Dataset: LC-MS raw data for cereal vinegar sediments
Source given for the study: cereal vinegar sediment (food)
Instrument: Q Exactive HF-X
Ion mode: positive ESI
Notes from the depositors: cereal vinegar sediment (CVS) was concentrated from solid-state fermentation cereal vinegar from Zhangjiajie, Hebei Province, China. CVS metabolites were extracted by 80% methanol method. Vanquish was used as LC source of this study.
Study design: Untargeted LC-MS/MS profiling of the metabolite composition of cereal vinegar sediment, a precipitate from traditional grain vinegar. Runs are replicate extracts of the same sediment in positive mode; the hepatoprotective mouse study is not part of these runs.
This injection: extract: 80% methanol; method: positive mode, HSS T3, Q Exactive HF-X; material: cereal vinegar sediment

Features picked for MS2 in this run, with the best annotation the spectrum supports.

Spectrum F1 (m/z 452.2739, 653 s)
452.2756=1.00 = precursor
435.1944=0.10
339.1898=0.98 = C15H28N2NaO5+ (C6H11NO lost)
321.1803=0.04
311.1232=0.28 = C12H20N2NaO6+ (C9H19N lost)
310.1186=0.12
293.1853=0.11 = C14H26N2NaO3+ (C7H13NO3 lost)
228.0856=0.05 = C8H15NNaO5+
227.0818=0.04
226.1064=0.09 = C9H17NNaO4+
194.1175=0.05 = C11H16NO2+
177.0557=0.03
86.0971=0.03
70.0662=0.03
Likely formula C21H39N3O6 ([M+Na]+, ion C21H39N3NaO6+).

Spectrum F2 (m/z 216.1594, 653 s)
216.1579=0.13 = precursor
198.1129=0.46
189.0556=0.07
188.0697=0.06
176.0139=0.28
170.1180=0.07 = C9H16NO2+ (C2H6O lost)
166.0504=0.07
166.0297=0.09
148.0191=0.15
132.1023=0.95 = C6H14NO2+ (C5H8O lost)
126.0918=0.17 = C7H12NO+ (C4H10O2 lost)
86.0972=1.00 = C5H12N+ (C6H10O3 lost)
85.0655=0.28 = C5H9O+ (C6H13NO2 lost)
57.0707=0.42 = C4H9+ (C7H13NO3 lost)
Likely formula C11H21NO3 ([M+H]+, ion C11H22NO3+). Likely class: Carboxylic acids and derivatives.

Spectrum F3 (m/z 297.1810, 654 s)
297.1831=1.00 = precursor
211.1086=0.35 = C10H15N2O3+ (C5H10O lost)
198.1129=0.28 = C10H16NO3+ (C5H9NO lost)
193.0980=0.26 = C10H13N2O2+ (C5H12O2 lost)
184.0974=0.16 = C9H14NO3+ (C6H11NO lost)
180.1388=0.12 = C11H18NO+ (C4H7NO3 lost)
170.1183=0.12 = C9H16NO2+ (C6H9NO2 lost)
152.1074=0.33 = C9H14NO+ (C6H11NO3 lost)
151.0871=0.27 = C8H11N2O+ (C7H14O3 lost)
140.1073=0.23 = C8H14NO+ (C7H11NO3 lost)
139.0867=0.20 = C7H11N2O+ (C8H14O3 lost)
138.0918=0.72 = C8H12NO+ (C7H13NO3 lost)
86.0973=0.30 = C5H12N+
72.0816=0.37 = C4H10N+
Ion formula probably C15H25N2O4+.

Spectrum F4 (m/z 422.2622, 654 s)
422.2647=0.85 = precursor
310.1829=0.02
309.1797=1.00 = C14H26N2NaO4+ (C6H11NO lost)
291.1705=0.03
263.1741=0.13 = C13H24N2NaO2+ (C7H13NO3 lost)
263.1400=0.03
196.0950=0.09 = C8H15NNaO3+
194.0813=0.03
166.0869=0.02
154.0846=0.04
86.0972=0.02
Likely formula C20H37N3O5 ([M+Na]+, ion C20H37N3NaO5+).

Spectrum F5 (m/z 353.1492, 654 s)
353.1534=0.04 = precursor
335.1408=0.04
335.0969=0.03
325.1564=0.04
307.1451=0.67 = C19H19N2O2+ (CH2O2 lost)
279.1501=0.11 = C18H19N2O+ (C2H2O3 lost)
216.0897=0.03
184.0845=0.03
178.1231=0.08 = C11H16NO+ (C9H5NO3 lost)
178.0869=1.00 = C10H12NO2+ (C10H9NO2 lost)
160.0764=0.13 = C10H10NO+ (C10H11NO3 lost)
132.0813=0.85 = C9H10N+
120.0813=0.84 = C8H10N+
114.0554=0.04
Likely formula C20H20N2O4 ([M+H]+, ion C20H21N2O4+). Likely class: Carboxylic acids and derivatives.

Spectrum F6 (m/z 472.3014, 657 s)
440.2126=0.04
354.0688=0.04
313.1564=0.12
258.1710=0.11 = C13H24NO4+
245.1873=0.07 = C12H25N2O3+
228.1238=0.15 = C11H18NO4+
223.1739=0.05
216.1237=0.12 = C10H18NO4+
210.1129=0.03
200.1286=0.46 = C10H18NO3+
131.0378=0.03
109.0286=0.04 = C6H5O2+
86.0972=1.00 = C5H12N+
70.0660=0.06 = C4H8N+
Likely formula C23H41N3O7 ([M+H]+, ion C23H42N3O7+).

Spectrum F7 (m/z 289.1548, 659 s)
289.1555=0.29 = precursor
272.1294=0.23 = C16H18NO3+ (NH3 lost)
271.0600=0.07
261.1604=0.10 = C15H21N2O2+ (CO lost)
254.1177=0.07 = C16H16NO2+ (H2O + NH3 lost)
244.1345=1.00 = C15H18NO2+ (CH3NO lost)
243.0658=0.08
226.1239=0.27 = C15H16NO+ (CH5NO2 lost)
202.1100=0.21
201.1035=0.28 = C12H13N2O+ (C4H8O2 lost)
200.1073=0.06 = C13H14NO+ (C3H7NO2 lost)
95.0497=0.08 = C6H7O+ (C10H14N2O2 lost)
93.0704=0.07 = C7H9+ (C9H12N2O3 lost)
81.0704=0.06 = C6H9+
Ion formula probably C16H21N2O3+.

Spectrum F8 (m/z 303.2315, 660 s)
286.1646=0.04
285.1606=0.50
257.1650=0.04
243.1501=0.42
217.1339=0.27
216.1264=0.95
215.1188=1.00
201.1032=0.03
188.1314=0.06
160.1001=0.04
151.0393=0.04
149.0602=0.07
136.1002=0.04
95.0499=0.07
Unassigned.

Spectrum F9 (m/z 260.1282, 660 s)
260.1290=0.24 = precursor
242.1316=0.14
242.0808=0.07
219.0339=0.05
214.1240=1.00 = C14H16NO+ (CH2O2 lost)
214.0867=0.08 = C13H12NO2+ (C2H6O lost)
200.1078=0.32 = C13H14NO+ (C2H4O2 lost)
195.9595=0.09
186.1282=0.11 = C13H16N+ (C2H2O3 lost)
154.9322=0.06
120.0812=0.09 = C8H10N+ (C7H8O3 lost)
98.9761=0.13
86.0974=0.06 = C5H12N+ (C10H6O3 lost)
70.0661=0.05 = C4H8N+ (C11H10O3 lost)
Ion formula C15H18NO3+; adduct and structure open.
Ranked candidates for C15H17NO3 [M+H]+: 2-(hex-5-ynoylamino)-3-phenylpropanoic acid, C#CCCCC(=O)NC(Cc1ccccc1)C(=O)O: 13% | other: 87%

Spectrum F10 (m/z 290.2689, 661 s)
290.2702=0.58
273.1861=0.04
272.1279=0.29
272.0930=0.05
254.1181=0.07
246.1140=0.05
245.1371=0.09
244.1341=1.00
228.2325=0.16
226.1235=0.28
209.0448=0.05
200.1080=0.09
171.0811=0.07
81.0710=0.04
Unassigned.

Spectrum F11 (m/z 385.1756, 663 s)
367.1209=0.06
339.1712=0.25 = C20H23N2O3+ (CH2O2 lost)
311.1770=0.06 = C19H23N2O2+ (C2H2O3 lost)
231.0661=0.84 = C13H11O4+ (C8H14N2O lost)
226.0871=0.10 = C14H12NO2+ (C7H13NO3 lost)
204.1393=0.05 = C13H18NO+ (C8H7NO4 lost)
191.0711=0.09 = C11H11O3+ (C10H14N2O2 lost)
176.1073=0.11 = C11H14NO+
175.0760=0.04 = C11H11O2+
167.0709=1.00 = C9H11O3+
148.1128=0.04 = C10H14N+
124.0527=0.07
107.0499=0.56 = C7H7O+
79.0551=0.05 = C6H7+
Ion formula probably C21H25N2O5+.

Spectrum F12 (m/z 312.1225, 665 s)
312.1249=0.46 = precursor
294.1144=0.08 = C18H16NO3+ (H2O lost)
284.0952=0.05
281.2018=0.14
266.1748=0.06
266.0814=0.06 = C16H12NO3+ (C2H6O lost)
255.1504=0.10
216.1029=1.00 = C13H14NO2+ (C5H4O2 lost)
187.0765=0.08 = C12H11O2+ (C6H7NO2 lost)
168.1027=0.11
154.0871=0.07 = C8H12NO2+ (C10H6O2 lost)
122.0604=0.05 = C7H8NO+ (C11H10O3 lost)
109.0290=0.08 = C6H5O2+
81.0342=0.09 = C5H5O+
Ion formula probably C18H18NO4+.

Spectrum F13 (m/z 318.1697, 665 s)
300.1622=0.06
300.1277=0.16
273.1653=0.06
272.1656=1.00 = C17H22NO2+ (CH2O2 lost)
272.1292=0.24 = C16H18NO3+ (C2H6O lost)
272.0947=0.05
258.1127=0.05 = C15H16NO3+ (C3H8O lost)
228.1033=0.14 = C14H14NO2+ (C4H10O2 lost)
193.0873=0.07 = C11H13O3+ (C7H11NO lost)
191.1267=0.10
190.1234=0.06 = C12H16NO+ (C6H8O3 lost)
177.0535=0.06
142.1232=0.09 = C8H16NO+ (C10H8O3 lost)
86.0974=0.07 = C5H12N+
Ion formula C18H24NO4+; adduct and structure open.

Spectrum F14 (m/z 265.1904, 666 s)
265.1916=1.00 = precursor
247.1812=0.33 = C15H23N2O+ (H2O lost)
238.0867=0.05
221.1665=0.03 = C13H21N2O+ (C2H4O lost)
217.1704=0.02 = C14H21N2+ (CH4O2 lost)
184.0190=0.03
182.9025=0.02
123.1170=0.02 = C9H15+ (C6H10N2O2 lost)
122.0969=0.13 = C8H12N+ (C7H13NO2 lost)
119.0858=0.02 = C9H11+ (C6H14N2O2 lost)
109.1016=0.03 = C8H13+ (C7H12N2O2 lost)
109.0289=0.03 = C6H5O2+ (C9H20N2 lost)
95.0862=0.03 = C7H11+ (C8H14N2O2 lost)
81.0705=0.03 = C6H9+ (C9H16N2O2 lost)
Ion formula probably C15H25N2O2+.

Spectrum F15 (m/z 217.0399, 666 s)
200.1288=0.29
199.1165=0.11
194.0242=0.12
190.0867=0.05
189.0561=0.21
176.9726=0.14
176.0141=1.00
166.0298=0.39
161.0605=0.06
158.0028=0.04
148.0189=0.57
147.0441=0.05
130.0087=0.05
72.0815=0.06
Unknown.

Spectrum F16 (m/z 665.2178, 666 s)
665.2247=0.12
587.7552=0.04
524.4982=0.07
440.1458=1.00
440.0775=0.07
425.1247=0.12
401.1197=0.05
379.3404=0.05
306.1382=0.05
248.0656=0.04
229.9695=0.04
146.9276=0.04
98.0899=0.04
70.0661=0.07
No confident match or formula.

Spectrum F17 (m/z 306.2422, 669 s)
306.2382=0.05
288.1606=0.04
288.1253=0.13
278.0611=0.06
266.1508=0.10
260.1295=0.10
232.1325=0.05
220.1787=0.06
219.1753=1.00 = C15H23O+ (C4H9NO lost)
109.0656=0.06 = C7H9O+ (C12H23NO lost)
98.0608=0.06 = C5H8NO+
95.0503=0.06 = C6H7O+
88.0764=0.06 = C4H10NO+
81.0342=0.05 = C5H5O+
Ion formula C19H32NO2+; adduct and structure open. Likely class: Benzene and substituted derivatives.

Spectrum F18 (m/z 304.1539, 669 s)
304.1578=0.05 = precursor
286.1067=0.05
259.1496=0.06
258.1496=1.00 = C16H20NO2+ (CH2O2 lost)
258.1156=0.04
224.0924=0.09 = C11H14NO4+ (C6H8 lost)
223.0609=0.21
206.0818=0.04 = C11H12NO3+ (C6H10O lost)
205.0499=0.04
178.0873=0.09 = C10H12NO2+ (C7H10O2 lost)
164.1068=0.03
133.0651=0.03
108.0448=0.03
81.0342=0.05 = C5H5O+
Ion formula probably C17H22NO4+.

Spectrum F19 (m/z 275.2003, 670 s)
275.2019=1.00 = precursor
257.1901=0.12
159.1177=0.07 = C12H15+ (C6H12O2 lost)
147.1172=0.18 = C11H15+ (C7H12O2 lost)
145.1017=0.10 = C11H13+ (C7H14O2 lost)
133.1017=0.19 = C10H13+ (C8H14O2 lost)
131.0862=0.07 = C10H11+ (C8H16O2 lost)
121.1018=0.07 = C9H13+ (C9H14O2 lost)
119.0861=0.13 = C9H11+ (C9H16O2 lost)
107.0862=0.07 = C8H11+ (C10H16O2 lost)
105.0706=0.12 = C8H9+ (C10H18O2 lost)
95.0861=0.08 = C7H11+ (C11H16O2 lost)
93.0706=0.07 = C7H9+ (C11H18O2 lost)
81.0707=0.09 = C6H9+ (C12H18O2 lost)
Ion formula C18H27O2+; adduct and structure open.

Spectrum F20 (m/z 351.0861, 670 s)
351.0849=0.81 = precursor
333.2098=0.10
333.0761=0.09 = C20H13O5+ (H2O lost)
323.0972=0.22
309.0771=1.00 = C18H13O5+ (C2H2O lost)
308.0696=0.17 = C18H12O5+•
305.0818=0.09 = C19H13O4+ (CH2O2 lost)
281.0813=0.56 = C17H13O4+ (C3H2O2 lost)
280.0735=0.25 = C17H12O4+•
266.0581=0.25 = C16H10O4+•
253.0868=0.22 = C16H13O3+ (C4H2O3 lost)
239.0728=0.12
217.0514=0.10 = C12H9O4+ (C8H6O2 lost)
175.0396=0.10 = C10H7O3+ (C10H8O3 lost)
Ion formula C20H15O6+; adduct and structure open.

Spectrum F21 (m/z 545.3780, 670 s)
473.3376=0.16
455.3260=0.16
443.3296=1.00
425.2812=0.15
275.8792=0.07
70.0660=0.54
No confident match or formula.

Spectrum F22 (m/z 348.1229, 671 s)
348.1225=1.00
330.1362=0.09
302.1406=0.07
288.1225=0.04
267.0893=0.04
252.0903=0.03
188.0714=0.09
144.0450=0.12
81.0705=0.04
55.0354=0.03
Not annotated.

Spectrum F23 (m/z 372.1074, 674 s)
326.1404=0.12
312.0906=0.08
308.0932=0.08 = C18H14NO4+ (CH2O2 + H2O lost)
262.0714=0.09 = C13H12NO5+ (C6H6O2 lost)
163.0759=1.00 = C10H11O2+
135.1174=0.08
125.0238=0.10 = C6H5O3+
109.0654=0.10 = C7H9O+
109.0290=0.08 = C6H5O2+
105.0707=0.46 = C8H9+
95.0861=0.11 = C7H11+
95.0502=0.11 = C6H7O+
86.0971=0.09
81.0708=0.10 = C6H9+
Ion formula probably C19H18NO7+.

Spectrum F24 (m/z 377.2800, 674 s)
377.2822=0.10 = precursor
360.2534=0.09
359.2686=0.13
330.2439=0.26 = C21H32NO2+ (CH5NO lost)
273.1869=0.09 = C18H25O2+ (C4H12N2O lost)
245.1909=0.10 = C17H25O+ (C5H12N2O2 lost)
151.0758=0.07 = C9H11O2+
120.0817=0.06 = C8H10N+
88.0766=0.13 = C4H10NO+
87.0924=0.44 = C4H11N2+
86.0972=0.06 = C5H12N+
81.0705=0.06 = C6H9+
70.0660=1.00 = C4H8N+
67.0551=0.05 = C5H7+
Ion formula C22H37N2O3+; adduct and structure open.

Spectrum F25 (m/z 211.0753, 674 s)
211.0760=0.26 = precursor
184.0844=0.02
183.0809=1.00 = C13H11O+ (CO lost)
165.0704=0.07 = C13H9+ (CH2O2 lost)
155.0860=0.26 = C12H11+ (C2O2 lost)
153.0703=0.06 = C12H9+ (C2H2O2 lost)
141.0703=0.04
81.0342=0.36 = C5H5O+ (C9H6O lost)
Ion formula C14H11O2+; adduct and structure open.

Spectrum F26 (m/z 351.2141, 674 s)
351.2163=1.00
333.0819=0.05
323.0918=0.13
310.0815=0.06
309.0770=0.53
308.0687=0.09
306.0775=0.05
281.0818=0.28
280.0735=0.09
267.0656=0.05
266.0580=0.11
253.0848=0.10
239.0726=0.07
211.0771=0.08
Not annotated.

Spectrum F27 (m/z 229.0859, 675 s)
211.0760=0.71 = C14H11O2+ (H2O lost)
184.0845=0.02
183.0810=1.00 = C13H11O+ (CH2O2 lost)
165.0705=0.07 = C13H9+ (CH2O2 + H2O lost)
155.0861=0.30 = C12H11+ (C2H2O3 lost)
153.0705=0.03
151.0873=0.03
147.1173=0.03
141.0703=0.04 = C11H9+ (C3H4O3 lost)
81.0343=0.26 = C5H5O+ (C9H8O2 lost)
Ion formula C14H13O3+; adduct and structure open.

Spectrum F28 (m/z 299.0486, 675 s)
299.0511=0.58 = precursor
281.0993=0.19
273.0703=0.22
271.0557=0.23 = C14H11N2O2S+ (CO lost)
255.0606=0.19 = C14H11N2OS+ (CO2 lost)
245.0757=0.17
237.0347=1.00
227.0653=0.17 = C13H11N2S+ (C2O3 lost)
219.0233=0.12 = C10H7N2O2S+ (C5H4O lost)
211.0752=0.12
197.0599=0.29 = C13H9O2+ (C2H2N2OS lost)
169.0654=0.30 = C12H9O+ (C3H2N2O2S lost)
167.0864=0.17 = C13H11+ (C2N2O3S lost)
159.0813=0.18
Level 4: C15H10N2O3S | [M+H]+.

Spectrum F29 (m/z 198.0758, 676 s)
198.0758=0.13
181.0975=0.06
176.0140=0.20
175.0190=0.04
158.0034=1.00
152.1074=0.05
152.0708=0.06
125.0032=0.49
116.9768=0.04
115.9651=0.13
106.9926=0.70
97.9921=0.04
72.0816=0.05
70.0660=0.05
Not annotated.

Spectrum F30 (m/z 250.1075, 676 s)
250.1087=0.10 = precursor
233.1661=0.04
232.1551=0.03
232.0976=0.02
227.0827=0.02
204.1394=0.02
204.1030=0.10 = C12H14NO2+ (CH2O2 lost)
167.0897=0.03
166.0870=0.97 = C9H12NO2+ (C4H4O2 lost)
149.0603=0.03
120.0814=1.00 = C8H10N+ (C5H6O4 lost)
85.0656=0.13 = C5H9O+ (C8H7NO3 lost)
57.0708=0.27 = C4H9+ (C9H7NO4 lost)
Ion formula C13H16NO4+; adduct and structure open.
